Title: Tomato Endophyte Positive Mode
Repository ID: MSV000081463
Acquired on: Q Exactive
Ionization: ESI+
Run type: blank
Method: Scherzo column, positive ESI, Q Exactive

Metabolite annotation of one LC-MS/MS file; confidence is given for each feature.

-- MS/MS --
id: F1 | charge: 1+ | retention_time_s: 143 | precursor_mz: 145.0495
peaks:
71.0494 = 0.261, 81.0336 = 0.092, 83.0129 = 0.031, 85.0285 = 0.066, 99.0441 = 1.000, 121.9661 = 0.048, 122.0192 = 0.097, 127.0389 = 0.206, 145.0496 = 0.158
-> The ion is C6H9O4+. (p = 1.00)

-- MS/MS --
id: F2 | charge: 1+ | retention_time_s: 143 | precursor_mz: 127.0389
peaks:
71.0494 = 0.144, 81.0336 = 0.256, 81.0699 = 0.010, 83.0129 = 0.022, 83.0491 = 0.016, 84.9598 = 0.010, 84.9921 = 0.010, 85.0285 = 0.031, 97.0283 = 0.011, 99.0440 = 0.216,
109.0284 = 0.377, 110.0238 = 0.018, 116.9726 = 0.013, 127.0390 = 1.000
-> The ion is C6H7O3+. (p = 1.00)

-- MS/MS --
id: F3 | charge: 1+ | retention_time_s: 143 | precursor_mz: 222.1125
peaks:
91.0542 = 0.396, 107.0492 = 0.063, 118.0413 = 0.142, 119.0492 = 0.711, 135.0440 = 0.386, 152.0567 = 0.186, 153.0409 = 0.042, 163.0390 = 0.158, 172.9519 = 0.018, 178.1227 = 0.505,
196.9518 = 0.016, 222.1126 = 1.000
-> The ion is C12H16NO3+. (p = 1.00)

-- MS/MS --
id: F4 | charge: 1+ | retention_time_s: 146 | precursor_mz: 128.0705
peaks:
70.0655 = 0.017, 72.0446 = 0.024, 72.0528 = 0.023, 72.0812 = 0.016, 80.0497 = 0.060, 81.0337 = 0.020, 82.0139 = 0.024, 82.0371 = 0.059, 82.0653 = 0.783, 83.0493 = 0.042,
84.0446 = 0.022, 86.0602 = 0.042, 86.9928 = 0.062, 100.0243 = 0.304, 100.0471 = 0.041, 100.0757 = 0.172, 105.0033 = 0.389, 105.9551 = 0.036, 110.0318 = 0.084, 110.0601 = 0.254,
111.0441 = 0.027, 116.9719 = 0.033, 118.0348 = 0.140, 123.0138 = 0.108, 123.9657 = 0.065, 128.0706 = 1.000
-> The ion is C6H10NO2+. (p = 0.97)

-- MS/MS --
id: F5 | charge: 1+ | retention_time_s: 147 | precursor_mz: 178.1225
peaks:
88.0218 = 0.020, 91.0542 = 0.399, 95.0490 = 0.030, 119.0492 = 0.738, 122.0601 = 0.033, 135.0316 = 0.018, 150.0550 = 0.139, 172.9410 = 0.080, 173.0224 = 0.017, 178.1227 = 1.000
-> The ion is C11H16NO+. (p = 1.00).
Ranked candidates for C11H16NO [M]+: [(E)-2-(4-hydroxyphenyl)ethenyl]-trimethylazanium, C[N+](C)(C)C=Cc1ccc(O)cc1 (0.12); trimethyl(phenacyl)azanium, C[N+](C)(C)CC(=O)c1ccccc1 (0.10); trimethyl-(4-methylbenzoyl)azanium, Cc1ccc(C(=O)[N+](C)(C)C)cc1 (0.06); (2-formylphenyl)methyl-trimethylazanium, C[N+](C)(C)Cc1ccccc1C=O (0.05); not listed (0.67)

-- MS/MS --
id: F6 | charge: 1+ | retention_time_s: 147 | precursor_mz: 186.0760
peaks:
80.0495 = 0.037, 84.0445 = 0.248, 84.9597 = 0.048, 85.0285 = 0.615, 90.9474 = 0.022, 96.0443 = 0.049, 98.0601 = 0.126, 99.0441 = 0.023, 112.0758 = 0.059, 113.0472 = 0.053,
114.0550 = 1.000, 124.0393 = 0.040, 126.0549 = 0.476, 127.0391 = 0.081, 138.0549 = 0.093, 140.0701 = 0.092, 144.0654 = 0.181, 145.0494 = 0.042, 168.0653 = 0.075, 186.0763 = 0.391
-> The ion is C8H12NO4+. (p = 1.00)

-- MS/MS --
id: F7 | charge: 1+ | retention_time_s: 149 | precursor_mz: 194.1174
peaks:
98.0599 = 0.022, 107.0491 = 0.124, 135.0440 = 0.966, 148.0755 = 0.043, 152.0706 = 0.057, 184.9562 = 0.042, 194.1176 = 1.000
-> The ion is C11H16NO2+. (p = 0.99)

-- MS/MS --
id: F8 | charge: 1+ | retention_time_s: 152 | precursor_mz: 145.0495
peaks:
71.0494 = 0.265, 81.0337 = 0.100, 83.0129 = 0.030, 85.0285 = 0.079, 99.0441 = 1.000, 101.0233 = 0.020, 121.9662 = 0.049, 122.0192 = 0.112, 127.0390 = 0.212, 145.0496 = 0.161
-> The ion is C6H9O4+. (p = 1.00)

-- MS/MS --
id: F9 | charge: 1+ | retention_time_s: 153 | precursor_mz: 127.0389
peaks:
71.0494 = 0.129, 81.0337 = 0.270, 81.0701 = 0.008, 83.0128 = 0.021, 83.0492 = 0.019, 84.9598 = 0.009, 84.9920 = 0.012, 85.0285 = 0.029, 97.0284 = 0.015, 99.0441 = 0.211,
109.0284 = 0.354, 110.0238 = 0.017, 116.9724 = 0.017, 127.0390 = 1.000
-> The ion is C6H7O3+. (p = 1.00)

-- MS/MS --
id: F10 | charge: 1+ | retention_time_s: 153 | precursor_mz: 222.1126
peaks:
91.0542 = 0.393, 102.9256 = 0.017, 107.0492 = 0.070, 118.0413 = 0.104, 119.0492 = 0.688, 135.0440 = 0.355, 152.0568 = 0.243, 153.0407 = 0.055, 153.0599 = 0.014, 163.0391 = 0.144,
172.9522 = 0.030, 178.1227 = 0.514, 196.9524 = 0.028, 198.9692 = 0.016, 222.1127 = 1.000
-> The ion is C12H16NO3+. (p = 1.00)

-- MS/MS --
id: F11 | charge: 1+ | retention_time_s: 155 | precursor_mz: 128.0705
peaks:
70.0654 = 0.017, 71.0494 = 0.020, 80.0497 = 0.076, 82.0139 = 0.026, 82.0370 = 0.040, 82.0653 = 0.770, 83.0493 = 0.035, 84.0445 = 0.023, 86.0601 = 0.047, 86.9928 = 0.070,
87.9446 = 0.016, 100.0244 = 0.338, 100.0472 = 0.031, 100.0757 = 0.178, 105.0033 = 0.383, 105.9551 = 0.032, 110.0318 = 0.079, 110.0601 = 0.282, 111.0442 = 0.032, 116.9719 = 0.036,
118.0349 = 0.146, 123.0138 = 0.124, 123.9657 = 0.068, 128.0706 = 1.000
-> The ion is C6H10NO2+. (p = 0.97)

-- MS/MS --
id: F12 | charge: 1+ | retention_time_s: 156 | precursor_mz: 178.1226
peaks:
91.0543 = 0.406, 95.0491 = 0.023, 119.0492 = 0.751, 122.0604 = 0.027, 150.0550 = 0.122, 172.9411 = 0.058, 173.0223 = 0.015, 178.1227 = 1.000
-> The ion is C11H16NO+. (p = 1.00).
Ranked candidates for C11H16NO [M]+: [(E)-2-(4-hydroxyphenyl)ethenyl]-trimethylazanium, C[N+](C)(C)C=Cc1ccc(O)cc1 (0.12); trimethyl(phenacyl)azanium, C[N+](C)(C)CC(=O)c1ccccc1 (0.10); trimethyl-(4-methylbenzoyl)azanium, Cc1ccc(C(=O)[N+](C)(C)C)cc1 (0.06); (2-formylphenyl)methyl-trimethylazanium, C[N+](C)(C)Cc1ccccc1C=O (0.05); not listed (0.67)

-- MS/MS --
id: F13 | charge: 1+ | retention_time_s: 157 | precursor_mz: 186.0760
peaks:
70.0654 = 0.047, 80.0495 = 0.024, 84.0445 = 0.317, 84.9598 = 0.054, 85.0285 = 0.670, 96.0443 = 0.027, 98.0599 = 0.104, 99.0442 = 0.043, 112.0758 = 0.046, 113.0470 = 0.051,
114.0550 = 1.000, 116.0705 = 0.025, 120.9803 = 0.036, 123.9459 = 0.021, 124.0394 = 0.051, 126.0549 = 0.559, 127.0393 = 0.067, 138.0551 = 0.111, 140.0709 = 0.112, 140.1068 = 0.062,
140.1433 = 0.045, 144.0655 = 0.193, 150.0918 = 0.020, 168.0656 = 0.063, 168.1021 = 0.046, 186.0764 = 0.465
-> The ion is C8H12NO4+. (p = 1.00)

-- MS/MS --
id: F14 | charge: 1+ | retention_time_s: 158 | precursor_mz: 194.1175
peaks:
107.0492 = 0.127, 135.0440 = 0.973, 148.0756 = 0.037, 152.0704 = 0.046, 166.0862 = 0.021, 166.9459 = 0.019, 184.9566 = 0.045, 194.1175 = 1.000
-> The ion is C11H16NO2+. (p = 0.99)

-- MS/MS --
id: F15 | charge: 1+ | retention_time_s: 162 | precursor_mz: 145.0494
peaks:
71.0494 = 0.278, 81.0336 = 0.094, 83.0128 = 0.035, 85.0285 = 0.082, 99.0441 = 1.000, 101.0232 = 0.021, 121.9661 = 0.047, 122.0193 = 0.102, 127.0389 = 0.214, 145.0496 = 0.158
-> The ion is C6H9O4+. (p = 1.00)

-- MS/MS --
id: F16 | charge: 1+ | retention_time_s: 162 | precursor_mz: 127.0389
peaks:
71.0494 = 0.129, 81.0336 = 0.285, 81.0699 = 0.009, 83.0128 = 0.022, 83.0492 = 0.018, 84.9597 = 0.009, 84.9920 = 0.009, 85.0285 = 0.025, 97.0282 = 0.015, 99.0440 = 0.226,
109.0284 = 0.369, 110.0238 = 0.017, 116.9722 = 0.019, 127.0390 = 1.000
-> The ion is C6H7O3+. (p = 1.00)

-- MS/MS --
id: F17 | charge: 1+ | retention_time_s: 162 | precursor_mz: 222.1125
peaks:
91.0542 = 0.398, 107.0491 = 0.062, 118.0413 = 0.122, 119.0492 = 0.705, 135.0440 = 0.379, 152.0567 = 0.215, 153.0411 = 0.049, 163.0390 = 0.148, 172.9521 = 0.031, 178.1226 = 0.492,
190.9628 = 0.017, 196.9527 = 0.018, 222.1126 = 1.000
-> The ion is C12H16NO3+. (p = 1.00)

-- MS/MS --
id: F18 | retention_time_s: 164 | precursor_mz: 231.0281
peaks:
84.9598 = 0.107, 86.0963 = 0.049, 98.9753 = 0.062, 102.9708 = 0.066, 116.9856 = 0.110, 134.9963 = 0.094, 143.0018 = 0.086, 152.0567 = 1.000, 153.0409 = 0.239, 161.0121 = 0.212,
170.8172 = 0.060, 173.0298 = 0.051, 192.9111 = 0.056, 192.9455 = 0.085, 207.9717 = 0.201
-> Unassigned.

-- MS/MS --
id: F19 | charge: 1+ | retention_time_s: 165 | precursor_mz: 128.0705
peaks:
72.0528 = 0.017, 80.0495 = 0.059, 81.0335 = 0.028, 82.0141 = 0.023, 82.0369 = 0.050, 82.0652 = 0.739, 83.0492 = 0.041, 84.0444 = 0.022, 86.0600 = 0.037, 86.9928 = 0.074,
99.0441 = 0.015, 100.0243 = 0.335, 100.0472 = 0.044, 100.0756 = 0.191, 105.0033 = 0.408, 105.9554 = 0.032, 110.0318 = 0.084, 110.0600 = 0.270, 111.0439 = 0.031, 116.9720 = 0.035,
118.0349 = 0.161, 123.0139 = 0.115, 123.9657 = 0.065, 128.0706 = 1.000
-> The ion is C6H10NO2+. (p = 0.97)

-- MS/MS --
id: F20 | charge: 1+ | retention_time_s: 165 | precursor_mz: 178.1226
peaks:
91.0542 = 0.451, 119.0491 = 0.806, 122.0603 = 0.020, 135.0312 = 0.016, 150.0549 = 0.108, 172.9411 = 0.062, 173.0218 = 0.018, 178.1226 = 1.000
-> The ion is C11H16NO+. (p = 1.00).
Ranked candidates for C11H16NO [M]+: [(E)-2-(4-hydroxyphenyl)ethenyl]-trimethylazanium, C[N+](C)(C)C=Cc1ccc(O)cc1 (0.12); trimethyl(phenacyl)azanium, C[N+](C)(C)CC(=O)c1ccccc1 (0.10); trimethyl-(4-methylbenzoyl)azanium, Cc1ccc(C(=O)[N+](C)(C)C)cc1 (0.06); (2-formylphenyl)methyl-trimethylazanium, C[N+](C)(C)Cc1ccccc1C=O (0.05); not listed (0.67)
